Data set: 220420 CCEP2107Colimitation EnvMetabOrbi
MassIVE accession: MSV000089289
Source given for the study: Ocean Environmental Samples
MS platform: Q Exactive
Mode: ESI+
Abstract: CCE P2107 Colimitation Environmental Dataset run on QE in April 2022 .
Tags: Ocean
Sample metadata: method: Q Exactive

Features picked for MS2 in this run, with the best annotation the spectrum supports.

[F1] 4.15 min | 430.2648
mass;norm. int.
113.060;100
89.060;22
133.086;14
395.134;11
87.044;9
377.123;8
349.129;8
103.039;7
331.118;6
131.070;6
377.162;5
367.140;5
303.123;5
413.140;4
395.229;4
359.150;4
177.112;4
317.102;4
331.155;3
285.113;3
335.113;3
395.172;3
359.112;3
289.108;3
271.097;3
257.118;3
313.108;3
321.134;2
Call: Ion C18H40NO10+, likely [M+NH4]+ of C18H36O10; structure open. (p = 0.90).
Assigned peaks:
87.044: C4H7O2+
89.060: C4H9O2+
103.039: C4H7O3+
113.060: C6H9O2+
131.070: C6H11O3+
133.086: C6H13O3+
395.229: C18H35O9+ loss of H2O + NH3

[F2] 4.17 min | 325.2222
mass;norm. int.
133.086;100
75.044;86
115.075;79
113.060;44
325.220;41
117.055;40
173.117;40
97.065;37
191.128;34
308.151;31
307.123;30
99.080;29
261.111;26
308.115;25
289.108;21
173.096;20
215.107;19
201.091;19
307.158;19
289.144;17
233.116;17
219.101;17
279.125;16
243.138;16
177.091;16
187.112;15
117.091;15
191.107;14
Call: Ion C15H33O7+, likely [M+H]+ of C15H32O7; structure open. (p = 0.96).
Assigned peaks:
75.044: C3H7O2+
97.065: C6H9O+
99.080: C6H11O+
113.060: C6H9O2+
115.075: C6H11O2+
117.055: C5H9O3+
117.091: C6H13O2+
133.086: C6H13O3+
173.096: C12H13O+
173.117: C9H17O3+
177.091: C11H13O2+
191.128: C9H19O4+
325.220: precursor

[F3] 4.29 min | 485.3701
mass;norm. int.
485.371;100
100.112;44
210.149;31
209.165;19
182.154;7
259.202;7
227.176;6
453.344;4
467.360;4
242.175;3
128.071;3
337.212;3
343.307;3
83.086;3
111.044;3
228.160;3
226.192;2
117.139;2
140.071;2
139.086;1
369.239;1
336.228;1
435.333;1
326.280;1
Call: Ion C25H49N4O5+, likely [M+H]+ of C25H48N4O5; structure open. Likely class: Carboxylic acids and derivatives. (p = 0.99).
Assigned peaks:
83.086: C6H11+
100.112: C6H14N+
111.044: C6H7O2+
128.071: C6H10NO2+
182.154: C11H20NO+
209.165: C12H21N2O+
210.149: C12H20NO2+
226.192: C12H24N3O+
227.176: C12H23N2O2+
228.160: C12H22NO3+
242.175: C13H24NO3+
259.202: C13H27N2O3+
343.307: C18H39N4O2+
453.344: C24H45N4O4+ loss of CH4O
467.360: C25H47N4O4+ loss of H2O
485.371: precursor

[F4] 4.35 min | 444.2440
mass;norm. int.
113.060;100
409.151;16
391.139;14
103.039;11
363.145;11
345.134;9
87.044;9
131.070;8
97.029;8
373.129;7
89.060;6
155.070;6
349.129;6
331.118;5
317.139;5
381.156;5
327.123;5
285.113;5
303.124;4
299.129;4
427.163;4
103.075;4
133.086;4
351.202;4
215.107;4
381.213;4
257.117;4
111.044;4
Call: Ion C18H38NO11+, likely [M+NH4]+ of C18H34O11; structure open. (p = 0.96).
Assigned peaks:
87.044: C4H7O2+
89.060: C4H9O2+
97.029: C5H5O2+
103.039: C4H7O3+
103.075: C5H11O2+
113.060: C6H9O2+
131.070: C6H11O3+
133.086: C6H13O3+
155.070: C8H11O3+

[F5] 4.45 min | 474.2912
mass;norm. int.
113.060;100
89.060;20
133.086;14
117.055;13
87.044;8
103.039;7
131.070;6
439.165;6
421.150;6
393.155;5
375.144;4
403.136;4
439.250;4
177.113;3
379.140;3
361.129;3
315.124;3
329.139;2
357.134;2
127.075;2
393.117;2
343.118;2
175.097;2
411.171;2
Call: Ion C20H44NO11+, likely [M+NH4]+ of C20H40O11; structure open. (p = 0.95).
Assigned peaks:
87.044: C4H7O2+
89.060: C4H9O2+
103.039: C4H7O3+
113.060: C6H9O2+
117.055: C5H9O3+
131.070: C6H11O3+
133.086: C6H13O3+

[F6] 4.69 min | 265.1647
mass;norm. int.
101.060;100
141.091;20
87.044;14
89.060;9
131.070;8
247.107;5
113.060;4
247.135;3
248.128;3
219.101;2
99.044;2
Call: Ion C12H25O6+, likely [M+H]+ of C12H24O6; structure open. (p = 0.91).
Assigned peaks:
87.044: C4H7O2+
89.060: C4H9O2+
101.060: C5H9O2+
131.070: C6H11O3+
141.091: C8H13O2+

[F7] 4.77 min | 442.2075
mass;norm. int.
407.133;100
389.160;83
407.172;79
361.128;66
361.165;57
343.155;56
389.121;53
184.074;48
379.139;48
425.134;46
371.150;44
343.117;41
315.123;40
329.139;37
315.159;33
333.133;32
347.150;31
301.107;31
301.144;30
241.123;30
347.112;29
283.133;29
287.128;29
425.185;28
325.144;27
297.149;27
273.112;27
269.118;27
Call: Not annotated.

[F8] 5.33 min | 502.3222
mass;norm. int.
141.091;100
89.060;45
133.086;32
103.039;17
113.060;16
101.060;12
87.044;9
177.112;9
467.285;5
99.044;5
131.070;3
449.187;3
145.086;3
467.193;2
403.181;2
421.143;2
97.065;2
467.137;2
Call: Ion C22H48NO11+, likely [M+NH4]+ of C22H44O11; structure open. (p = 0.95).
Assigned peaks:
87.044: C4H7O2+
89.060: C4H9O2+
99.044: C5H7O2+
101.060: C5H9O2+
103.039: C4H7O3+
113.060: C6H9O2+
133.086: C6H13O3+
141.091: C8H13O2+
177.112: C8H17O4+
467.285: C22H43O10+ loss of H2O + NH3

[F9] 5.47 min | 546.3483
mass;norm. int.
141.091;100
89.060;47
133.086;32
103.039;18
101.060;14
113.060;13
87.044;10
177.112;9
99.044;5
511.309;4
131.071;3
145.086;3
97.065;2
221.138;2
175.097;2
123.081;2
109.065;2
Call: Ion C24H52NO12+, likely [M+NH4]+ of C24H48O12; structure open. (p = 0.94).
Assigned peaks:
87.044: C4H7O2+
89.060: C4H9O2+
99.044: C5H7O2+
101.060: C5H9O2+
103.039: C4H7O3+
113.060: C6H9O2+
133.086: C6H13O3+
141.091: C8H13O2+
177.112: C8H17O4+

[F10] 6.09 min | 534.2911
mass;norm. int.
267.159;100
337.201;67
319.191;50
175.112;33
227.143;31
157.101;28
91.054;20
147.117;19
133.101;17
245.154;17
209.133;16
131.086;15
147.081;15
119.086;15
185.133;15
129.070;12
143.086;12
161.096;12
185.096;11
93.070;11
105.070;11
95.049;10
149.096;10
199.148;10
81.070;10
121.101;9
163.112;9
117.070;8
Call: Ion C25H44NO11+, likely [M+NH4]+ of C25H40O11; structure open. (p = 0.99).
Assigned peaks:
81.070: C6H9+
91.054: C7H7+
93.070: C7H9+
95.049: C6H7O+
105.070: C8H9+
117.070: C9H9+
119.086: C9H11+
121.101: C9H13+
129.070: C10H9+
131.086: C10H11+
133.101: C10H13+
143.086: C11H11+
147.081: C10H11O+
147.117: C11H15+
149.096: C10H13O+
157.101: C12H13+
161.096: C11H13O+
163.112: C11H15O+
175.112: C12H15O+
185.096: C13H13O+
185.133: C14H17+
199.148: C15H19+
209.133: C16H17+
227.143: C16H19O+
245.154: C16H21O2+
267.159: C15H23O4+
337.201: C19H29O5+

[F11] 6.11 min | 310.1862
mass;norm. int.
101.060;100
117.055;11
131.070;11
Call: Ion C13H28NO7+, likely [M+NH4]+ of C13H24O7; structure open. (p = 0.94).
Assigned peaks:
101.060: C5H9O2+
117.055: C5H9O3+
131.070: C6H11O3+

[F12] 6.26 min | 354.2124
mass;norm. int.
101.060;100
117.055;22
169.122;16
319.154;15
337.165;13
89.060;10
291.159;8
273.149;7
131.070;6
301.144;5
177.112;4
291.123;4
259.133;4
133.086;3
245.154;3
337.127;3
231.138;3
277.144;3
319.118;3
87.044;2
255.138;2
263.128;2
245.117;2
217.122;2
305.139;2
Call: Ion C15H32NO8+, likely [M+NH4]+ of C15H28O8; structure open. (p = 0.96).
Assigned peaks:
89.060: C4H9O2+
101.060: C5H9O2+
117.055: C5H9O3+
131.070: C6H11O3+
169.122: C10H17O2+
177.112: C8H17O4+

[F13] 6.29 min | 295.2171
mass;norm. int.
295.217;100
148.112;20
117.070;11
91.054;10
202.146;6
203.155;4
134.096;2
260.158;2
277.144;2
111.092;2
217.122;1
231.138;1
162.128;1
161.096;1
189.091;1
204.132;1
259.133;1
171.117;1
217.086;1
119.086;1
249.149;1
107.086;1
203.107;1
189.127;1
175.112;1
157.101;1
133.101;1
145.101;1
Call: The ion is C20H27N2+. (p = 0.99).
Assigned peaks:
91.054: C7H7+
107.086: C8H11+
111.092: C6H11N2+
117.070: C9H9+
119.086: C9H11+
134.096: C9H12N+
148.112: C10H14N+
162.128: C11H16N+
171.117: C13H15+
202.146: C13H18N2+•
203.155: C13H19N2+ loss of C7H8
295.217: precursor

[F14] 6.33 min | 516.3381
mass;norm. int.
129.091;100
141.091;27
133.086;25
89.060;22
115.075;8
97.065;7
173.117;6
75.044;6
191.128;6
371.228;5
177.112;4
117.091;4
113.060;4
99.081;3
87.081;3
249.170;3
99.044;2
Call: Ion C23H50NO11+, likely [M+NH4]+ of C23H46O11; structure open. (p = 0.97).
Assigned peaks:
75.044: C3H7O2+
89.060: C4H9O2+
97.065: C6H9O+
115.075: C6H11O2+
117.091: C6H13O2+
129.091: C7H13O2+
133.086: C6H13O3+
141.091: C8H13O2+
173.117: C9H17O3+
177.112: C8H17O4+
191.128: C9H19O4+
371.228: C16H35O9+

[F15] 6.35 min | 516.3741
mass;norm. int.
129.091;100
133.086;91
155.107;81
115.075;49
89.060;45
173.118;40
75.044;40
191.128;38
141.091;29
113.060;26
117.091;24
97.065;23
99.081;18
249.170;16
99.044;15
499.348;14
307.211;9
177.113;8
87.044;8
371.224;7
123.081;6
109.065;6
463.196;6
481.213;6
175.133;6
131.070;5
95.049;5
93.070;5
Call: Ion C24H54NO10+, likely [M+NH4]+ of C24H50O10; structure open. (p = 0.95).
Assigned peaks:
75.044: C3H7O2+
87.044: C4H7O2+
89.060: C4H9O2+
93.070: C7H9+
95.049: C6H7O+
97.065: C6H9O+
99.044: C5H7O2+
99.081: C6H11O+
109.065: C7H9O+
113.060: C6H9O2+
115.075: C6H11O2+
117.091: C6H13O2+
123.081: C8H11O+
129.091: C7H13O2+
131.070: C6H11O3+
133.086: C6H13O3+
141.091: C8H13O2+
155.107: C9H15O2+
173.118: C9H17O3+
175.133: C9H19O3+
177.113: C8H17O4+
191.128: C9H19O4+
249.170: C12H25O5+
499.348: C24H51O10+ loss of NH3

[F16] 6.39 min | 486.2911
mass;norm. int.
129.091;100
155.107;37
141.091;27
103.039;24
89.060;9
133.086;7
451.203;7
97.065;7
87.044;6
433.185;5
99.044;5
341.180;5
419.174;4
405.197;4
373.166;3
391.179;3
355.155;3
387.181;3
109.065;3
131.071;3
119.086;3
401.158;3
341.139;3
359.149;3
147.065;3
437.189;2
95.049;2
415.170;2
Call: Ion C21H44NO11+, likely [M+NH4]+ of C21H40O11; structure open. Likely class: Carboxylic acids and derivatives. (p = 0.98).
Assigned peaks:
87.044: C4H7O2+
89.060: C4H9O2+
97.065: C6H9O+
99.044: C5H7O2+
103.039: C4H7O3+
129.091: C7H13O2+
133.086: C6H13O3+
141.091: C8H13O2+
155.107: C9H15O2+

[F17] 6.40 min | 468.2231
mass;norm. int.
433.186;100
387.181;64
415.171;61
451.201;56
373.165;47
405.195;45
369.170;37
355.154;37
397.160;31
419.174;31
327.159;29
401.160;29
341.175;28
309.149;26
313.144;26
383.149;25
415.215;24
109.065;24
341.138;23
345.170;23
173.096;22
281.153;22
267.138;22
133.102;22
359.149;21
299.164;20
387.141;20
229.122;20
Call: Ion C23H34NO9+, likely [M+NH4]+ of C23H30O9; structure open. (p = 0.95).
Assigned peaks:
109.065: C7H9O+
133.102: C10H13+
173.096: C12H13O+
229.122: C15H17O2+
299.164: C19H23O3+
309.149: C20H21O3+
327.159: C20H23O4+
341.138: C20H21O5+
341.175: C21H25O4+
345.170: C20H25O5+
355.154: C21H23O5+
359.149: C20H23O6+
369.170: C22H25O5+ loss of CH9NO4
373.165: C21H25O6+ loss of C2H9NO3
383.149: C22H23O6+ loss of CH11NO3
387.181: C22H27O6+ loss of CH7NO3
401.160: C22H25O7+ loss of CH9NO2
433.186: C23H29O8+ loss of H2O + NH3

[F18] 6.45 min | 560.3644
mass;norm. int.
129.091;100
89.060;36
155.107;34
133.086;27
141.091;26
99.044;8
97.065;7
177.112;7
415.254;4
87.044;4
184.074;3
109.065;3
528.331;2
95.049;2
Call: Ion C25H54NO12+, likely [M+NH4]+ of C25H50O12; structure open. (p = 0.95).
Assigned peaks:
89.060: C4H9O2+
97.065: C6H9O+
99.044: C5H7O2+
129.091: C7H13O2+
133.086: C6H13O3+
141.091: C8H13O2+
155.107: C9H15O2+
177.112: C8H17O4+
415.254: C18H39O10+

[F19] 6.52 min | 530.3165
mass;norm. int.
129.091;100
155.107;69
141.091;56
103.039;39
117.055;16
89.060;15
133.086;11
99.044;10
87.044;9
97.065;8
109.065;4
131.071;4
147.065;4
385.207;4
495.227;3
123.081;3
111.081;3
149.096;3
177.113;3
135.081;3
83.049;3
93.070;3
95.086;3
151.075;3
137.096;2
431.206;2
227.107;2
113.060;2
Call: Ion C23H48NO12+, likely [M+NH4]+ of C23H44O12; structure open. (p = 0.96).
Assigned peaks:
87.044: C4H7O2+
89.060: C4H9O2+
97.065: C6H9O+
99.044: C5H7O2+
103.039: C4H7O3+
109.065: C7H9O+
117.055: C5H9O3+
129.091: C7H13O2+
131.071: C6H11O3+
133.086: C6H13O3+
141.091: C8H13O2+
155.107: C9H15O2+

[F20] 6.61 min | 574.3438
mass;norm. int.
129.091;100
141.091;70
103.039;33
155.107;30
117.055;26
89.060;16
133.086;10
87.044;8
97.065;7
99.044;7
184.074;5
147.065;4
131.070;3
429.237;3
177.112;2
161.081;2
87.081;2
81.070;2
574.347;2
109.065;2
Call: Ion C25H52NO13+, likely [M+NH4]+ of C25H48O13; structure open. Likely class: Carboxylic acids and derivatives. (p = 0.98).
Assigned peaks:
87.044: C4H7O2+
89.060: C4H9O2+
97.065: C6H9O+
99.044: C5H7O2+
103.039: C4H7O3+
117.055: C5H9O3+
129.091: C7H13O2+
133.086: C6H13O3+
141.091: C8H13O2+
155.107: C9H15O2+
574.347: precursor

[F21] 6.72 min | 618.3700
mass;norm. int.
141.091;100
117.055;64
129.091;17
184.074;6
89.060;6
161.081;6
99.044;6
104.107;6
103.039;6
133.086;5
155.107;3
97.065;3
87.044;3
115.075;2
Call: Ion C27H56NO14+, likely [M+NH4]+ of C27H52O14; structure open. Likely class: Carboxylic acids and derivatives. (p = 0.99).
Assigned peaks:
89.060: C4H9O2+
99.044: C5H7O2+
103.039: C4H7O3+
117.055: C5H9O3+
129.091: C7H13O2+
133.086: C6H13O3+
141.091: C8H13O2+
161.081: C7H13O4+

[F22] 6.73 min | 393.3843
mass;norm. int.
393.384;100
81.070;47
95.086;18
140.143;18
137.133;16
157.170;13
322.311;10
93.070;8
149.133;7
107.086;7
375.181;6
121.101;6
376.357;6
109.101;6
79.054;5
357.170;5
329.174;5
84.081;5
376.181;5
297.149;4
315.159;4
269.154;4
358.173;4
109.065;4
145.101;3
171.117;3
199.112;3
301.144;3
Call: Ion C25H49N2O+, likely [M+H]+ of C25H48N2O; structure open. (p = 0.83).
Assigned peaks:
79.054: C6H7+
81.070: C6H9+
84.081: C5H10N+
93.070: C7H9+
95.086: C7H11+
107.086: C8H11+
109.065: C7H9O+
109.101: C8H13+
121.101: C9H13+
137.133: C10H17+
140.143: C9H18N+
145.101: C11H13+
149.133: C11H17+
157.170: C9H21N2+
171.117: C13H15+
322.311: C21H40NO+ loss of C4H9N
376.357: C25H46NO+ loss of NH3
393.384: precursor
